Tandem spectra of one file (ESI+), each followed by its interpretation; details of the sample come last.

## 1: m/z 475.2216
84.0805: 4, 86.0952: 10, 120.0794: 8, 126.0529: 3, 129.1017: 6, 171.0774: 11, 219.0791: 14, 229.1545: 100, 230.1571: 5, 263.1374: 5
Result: C20H35N4O7S+; most likely C20H34N4O7S as [M+H]+. No structure assigned. Retention 2.5 min.
Fragment ions: 86.0952 C5H12N+; 129.1017 C6H13N2O+; 171.0774 C10H9N3+•; 229.1545 C11H21N2O3+; 263.1374 C14H19N2O3+
Possible structures for C20H34N4O7S [M+H]+ (probability): CCC(C)C(NC(=O)C1CCCN1C(=O)C(CCSC)NC(=O)C(N)CC(=O)O)C(=O)O (in silico) 0.12; CSCCC(NC(=O)C(N)CC(=O)O)C(=O)N1CCCC1C(=O)NC(CC(C)C)C(=O)O (in silico) 0.04; none of these 0.84

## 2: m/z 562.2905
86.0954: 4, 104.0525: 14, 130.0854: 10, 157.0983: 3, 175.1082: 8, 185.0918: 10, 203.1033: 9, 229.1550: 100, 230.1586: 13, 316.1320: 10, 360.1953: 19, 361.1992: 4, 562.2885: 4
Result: C24H44N5O8S+; most likely C24H43N5O8S as [M+H]+. No structure assigned. Retention 2.5 min.
Fragment ions: 86.0954 C5H12N+; 104.0525 C4H10NS+; 130.0854 C6H12NO2+; 175.1082 C7H15N2O3+; 185.0918 C8H13N2O3+; 203.1033 C8H15N2O4+; 229.1550 C11H21N2O3+; 316.1320 C13H22N3O4S+; 360.1953 C16H30N3O4S+; 562.2885 precursor

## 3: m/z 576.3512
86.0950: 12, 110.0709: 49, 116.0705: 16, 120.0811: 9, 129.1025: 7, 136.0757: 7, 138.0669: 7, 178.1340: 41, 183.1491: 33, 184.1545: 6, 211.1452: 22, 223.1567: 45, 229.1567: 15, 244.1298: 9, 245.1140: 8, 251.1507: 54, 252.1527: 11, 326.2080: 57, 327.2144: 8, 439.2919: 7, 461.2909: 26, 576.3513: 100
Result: C28H46N7O6+; most likely C28H45N7O6 as [M+H]+. No structure assigned. Class: Polypeptides. Retention 2.5 min.
Fragment ions: 86.0950 C5H12N+; 110.0709 C5H8N3+; 116.0705 C5H10NO2+; 129.1025 C6H13N2O+; 136.0757 C8H10NO+; 178.1340 C10H16N3+; 183.1491 C10H19N2O+; 223.1567 C13H21NO2+•; 251.1507 C12H19N4O2+; 576.3513 precursor
Possible structures for C28H45N7O6 [M+H]+ (probability): CC(C)CC(NC(=O)C1CCCN1C(=O)C(CC(C)C)NC(=O)C(N)Cc1cnc[nH]1)C(=O)N1CCCC1C(=O)O 0.13; CCC(C)C(NC(=O)C1CCCN1C(=O)C(NC(=O)C(N)Cc1cnc[nH]1)C(C)CC)C(=O)N1CCCC1C(=O)O (in silico) 0.04; CCC(C)C(NC(=O)C(N)Cc1cnc[nH]1)C(=O)N1CCCC1C(=O)NC(CC(C)C)C(=O)N1CCCC1C(=O)O (in silico) 0.03; none of these 0.80

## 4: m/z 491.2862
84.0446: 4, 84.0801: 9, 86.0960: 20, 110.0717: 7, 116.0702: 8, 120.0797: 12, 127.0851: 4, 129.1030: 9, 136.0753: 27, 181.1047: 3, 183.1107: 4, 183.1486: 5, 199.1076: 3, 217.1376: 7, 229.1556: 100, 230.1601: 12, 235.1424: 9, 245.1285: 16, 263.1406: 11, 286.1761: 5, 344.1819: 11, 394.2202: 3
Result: C25H39N4O6+; most likely C25H38N4O6 as [M+H]+. No structure assigned. Class: Carboxylic acids and derivatives. Retention 2.5 min.
Fragment ions: 84.0446 C4H6NO+; 84.0801 C5H10N+; 86.0960 C5H12N+; 110.0717 C5H8N3+; 116.0702 C5H10NO2+; 129.1030 C6H13N2O+; 136.0753 C8H10NO+; 183.1486 C10H19N2O+; 229.1556 C11H21N2O3+; 235.1424 C13H19N2O2+; 245.1285 C14H17N2O2+; 286.1761 C13H24N3O4+
Possible structures for C25H38N4O6 [M+H]+ (probability): tyrosyl-l-valyl-l-prolyl-l-leucine, CC(C)CC(NC(=O)C1CCCN1C(=O)C(NC(=O)C(N)Cc1ccc(O)cc1)C(C)C)C(=O)O 0.36; CCC(C)C(NC(=O)C1CCCN1C(=O)C(NC(=O)C(N)Cc1ccc(O)cc1)C(C)C)C(=O)O (in silico) 0.10; none of these 0.54

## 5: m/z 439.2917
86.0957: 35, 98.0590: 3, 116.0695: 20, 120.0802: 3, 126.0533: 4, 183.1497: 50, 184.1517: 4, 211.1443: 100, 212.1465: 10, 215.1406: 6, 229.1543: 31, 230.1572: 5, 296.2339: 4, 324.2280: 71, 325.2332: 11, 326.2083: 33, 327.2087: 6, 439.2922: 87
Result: C22H39N4O5+; most likely C22H38N4O5 as [M+H]+. No structure assigned. Class: Polypeptides. Retention 2.6 min.
Fragment ions: 86.0957 C5H12N+; 116.0695 C5H10NO2+; 183.1497 C10H19N2O+; 211.1443 C11H19N2O2+; 229.1543 C11H21N2O3+; 324.2280 C17H30N3O3+; 439.2922 precursor
Possible structures for C22H38N4O5 [M+H]+ (probability): CC(C)CC(N)C(=O)N1CCCC1C(=O)NC(CC(C)C)C(=O)N1CCCC1C(=O)O (in silico) 0.07; CCC(C)C(N)C(=O)N1CCCC1C(=O)NC(CC(C)C)C(=O)N1CCCC1C(=O)O (in silico) 0.04; CCC(C)C(NC(=O)C1CCCN1C(=O)C(N)CC(C)C)C(=O)N1CCCC1C(=O)O (in silico) 0.03; none of these 0.86

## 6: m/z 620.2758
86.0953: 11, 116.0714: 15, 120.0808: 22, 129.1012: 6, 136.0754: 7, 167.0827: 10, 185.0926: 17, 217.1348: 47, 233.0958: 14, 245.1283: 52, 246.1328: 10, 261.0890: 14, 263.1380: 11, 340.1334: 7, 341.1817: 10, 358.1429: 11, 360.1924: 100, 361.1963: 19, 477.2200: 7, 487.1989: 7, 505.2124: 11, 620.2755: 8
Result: C29H42N5O8S+; most likely C29H41N5O8S as [M+H]+. No structure assigned. Class: Polypeptides. Retention 2.6 min.
Fragment ions: 86.0953 C5H12N+; 116.0714 C5H10NO2+; 129.1012 C6H13N2O+; 136.0754 C8H10NO+; 185.0926 C8H13N2O3+; 245.1283 C14H17N2O2+; 263.1380 C14H19N2O3+; 358.1429 C15H24N3O5S+; 620.2755 precursor
Possible structures for C29H41N5O8S [M+H]+ (probability): CSCCC(NC(=O)C(N)CCC(=O)O)C(=O)N1CCCC1C(=O)NC(Cc1ccccc1)C(=O)N1CCCC1C(=O)O (in silico) 0.23; none of these 0.77

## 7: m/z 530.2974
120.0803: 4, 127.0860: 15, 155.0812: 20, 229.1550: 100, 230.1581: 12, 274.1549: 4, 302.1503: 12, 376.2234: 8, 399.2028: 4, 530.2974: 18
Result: C27H40N5O6+; most likely C27H39N5O6 as [M+H]+. No structure assigned. Class: Polypeptides. Retention 2.7 min.
Fragment ions: 127.0860 C6H11N2O+; 155.0812 C7H11N2O2+; 229.1550 C11H21N2O3+; 530.2974 precursor
Possible structures for C27H39N5O6 [M+H]+ (probability): CCC(C)C(NC(=O)C1CCCN1C(=O)C(Cc1ccccc1)NC(=O)C1CCCN1C(=O)CN)C(=O)O 0.49; CC(C)CC(NC(=O)C1CCCN1C(=O)C(Cc1ccccc1)NC(=O)C1CCCN1C(=O)CN)C(=O)O 0.21; none of these 0.30

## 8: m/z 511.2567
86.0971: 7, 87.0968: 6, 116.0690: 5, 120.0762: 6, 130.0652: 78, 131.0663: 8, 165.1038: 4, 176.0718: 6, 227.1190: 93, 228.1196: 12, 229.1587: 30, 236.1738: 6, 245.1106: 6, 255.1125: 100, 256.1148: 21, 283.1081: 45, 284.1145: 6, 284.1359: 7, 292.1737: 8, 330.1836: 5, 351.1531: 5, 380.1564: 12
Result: C27H35N4O6+; most likely C27H34N4O6 as [M+H]+. No structure assigned. Retention 3.0 min.
Fragment ions: 86.0971 C5H12N+; 130.0652 C9H8N+; 229.1587 C16H21O+; 236.1738 C13H22N3O+; 245.1106 C10H17N2O5+; 255.1125 C15H15N2O2+; 283.1081 C16H15N2O3+; 292.1737 C13H26NO6+; 330.1836 C23H24NO+; 351.1531 C17H23N2O6+; 380.1564 C21H22N3O4+

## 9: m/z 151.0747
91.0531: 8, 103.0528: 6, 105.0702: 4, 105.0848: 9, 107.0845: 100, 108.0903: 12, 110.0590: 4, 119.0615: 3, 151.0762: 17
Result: C9H11O2+; most likely C9H10O2 as [M+H]+. No structure assigned. Class: Benzene and substituted derivatives. Retention 3.1 min.
Fragment ions: 91.0531 C7H7+ (loss of C2H4O2); 103.0528 C8H7+ (loss of CH4O2); 105.0702 C8H9+ (loss of CH2O2); 107.0845 C8H11+ (loss of CO2); 151.0762 precursor
Possible structures for C9H10O2 [M+H]+ (probability): 3,4-Dimethylbenzoic acid, Cc1ccc(C(=O)O)cc1C 0.10; 3,5-dimethylbenzoic acid, Cc1cc(C)cc(C(=O)O)c1 0.05; none of these 0.85

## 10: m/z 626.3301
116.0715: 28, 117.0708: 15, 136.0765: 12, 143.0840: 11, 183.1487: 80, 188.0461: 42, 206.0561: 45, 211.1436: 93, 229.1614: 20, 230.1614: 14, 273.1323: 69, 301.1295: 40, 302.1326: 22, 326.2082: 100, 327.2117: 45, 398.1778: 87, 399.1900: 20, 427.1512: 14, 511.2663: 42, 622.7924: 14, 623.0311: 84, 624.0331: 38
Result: C31H44N7O7+; most likely C31H43N7O7 as [M+H]+. No structure assigned. Retention 3.3 min.
Fragment ions: 136.0765 C8H10NO+; 143.0840 C11H11+; 183.1487 C10H19N2O+; 206.0561 C9H8N3O3+; 211.1436 C11H19N2O2+; 230.1614 C9H20N5O2+; 302.1326 C12H20N3O6+; 398.1778 C15H24N7O6+; 399.1900 C22H27N2O5+; 427.1512 C22H23N2O7+

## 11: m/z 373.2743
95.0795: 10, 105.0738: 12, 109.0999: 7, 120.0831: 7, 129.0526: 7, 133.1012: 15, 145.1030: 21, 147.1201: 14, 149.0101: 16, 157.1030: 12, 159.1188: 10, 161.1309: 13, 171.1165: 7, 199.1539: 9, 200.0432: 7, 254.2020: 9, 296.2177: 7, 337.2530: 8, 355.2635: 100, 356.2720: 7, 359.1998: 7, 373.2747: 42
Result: Ion formula C24H37O3+; adduct and structure open. Class: Steroids and steroid derivatives. Retention 3.4 min.
Fragment ions: 109.0999 C8H13+; 133.1012 C10H13+; 161.1309 C12H17+; 171.1165 C13H15+; 337.2530 C24H33O+ (loss of 2 H2O); 355.2635 C24H35O2+ (loss of H2O)

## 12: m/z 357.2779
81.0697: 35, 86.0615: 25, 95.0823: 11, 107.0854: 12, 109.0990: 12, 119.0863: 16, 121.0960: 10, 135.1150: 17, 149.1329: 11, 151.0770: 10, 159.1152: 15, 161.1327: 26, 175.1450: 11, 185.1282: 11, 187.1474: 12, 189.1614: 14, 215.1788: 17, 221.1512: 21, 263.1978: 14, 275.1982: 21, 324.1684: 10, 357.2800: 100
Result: Ion formula C24H37O2+; adduct and structure open. Retention 3.6 min.
Fragment ions: 81.0697 C6H9+; 107.0854 C8H11+; 119.0863 C9H11+; 149.1329 C11H17+; 159.1152 C12H15+; 161.1327 C12H17+; 187.1474 C14H19+; 215.1788 C16H23+; 221.1512 C14H21O2+; 263.1978 C17H27O2+ (loss of C7H10); 275.1982 C18H27O2+ (loss of C6H10); 357.2800 precursor

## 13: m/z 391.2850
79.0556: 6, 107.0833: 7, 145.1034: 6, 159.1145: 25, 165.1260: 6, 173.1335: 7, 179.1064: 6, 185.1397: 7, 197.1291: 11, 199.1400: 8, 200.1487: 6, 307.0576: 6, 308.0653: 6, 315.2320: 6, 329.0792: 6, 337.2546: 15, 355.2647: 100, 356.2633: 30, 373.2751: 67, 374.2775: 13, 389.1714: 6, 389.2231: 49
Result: Ion formula C24H39O4+; adduct and structure open. Class: Steroids and steroid derivatives. Retention 3.7 min.
Fragment ions: 165.1260 C11H17O+; 179.1064 C11H15O2+; 315.2320 C21H31O2+ (loss of C3H8O2); 355.2647 C24H35O2+ (loss of 2 H2O); 373.2751 C24H37O3+ (loss of H2O)

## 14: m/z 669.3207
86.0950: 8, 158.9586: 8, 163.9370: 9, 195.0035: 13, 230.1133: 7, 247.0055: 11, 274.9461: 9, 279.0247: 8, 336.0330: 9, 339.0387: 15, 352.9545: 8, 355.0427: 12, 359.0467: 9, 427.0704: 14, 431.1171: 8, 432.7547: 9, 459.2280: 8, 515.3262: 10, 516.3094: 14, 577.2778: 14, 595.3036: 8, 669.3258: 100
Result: Not annotated. Retention 4.9 min.

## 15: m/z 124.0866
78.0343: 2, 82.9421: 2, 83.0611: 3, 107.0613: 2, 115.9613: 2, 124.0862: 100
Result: Ion formula C6H10N3+; adduct and structure open. Retention 9.4 min.
Fragment ions: 78.0343 C5H4N+ (loss of CH6N2); 83.0611 C4H7N2+ (loss of C2H3N); 107.0613 C6H7N2+ (loss of NH3); 124.0862 precursor

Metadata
Species named by the depositors: Homo sapiens
Acquired on: maXis
Preparation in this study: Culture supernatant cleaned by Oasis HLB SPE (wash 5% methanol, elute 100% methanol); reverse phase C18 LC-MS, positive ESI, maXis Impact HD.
Extract: SPE, 100% methanol elution
Setting: anaerobic
Material: culture supernatant
Strain: Clostridium clostridioforme WAL-7855
Method: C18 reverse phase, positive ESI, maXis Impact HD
Medium: reinforced clostridial medium
Data set: HMP cultures full set
MassIVE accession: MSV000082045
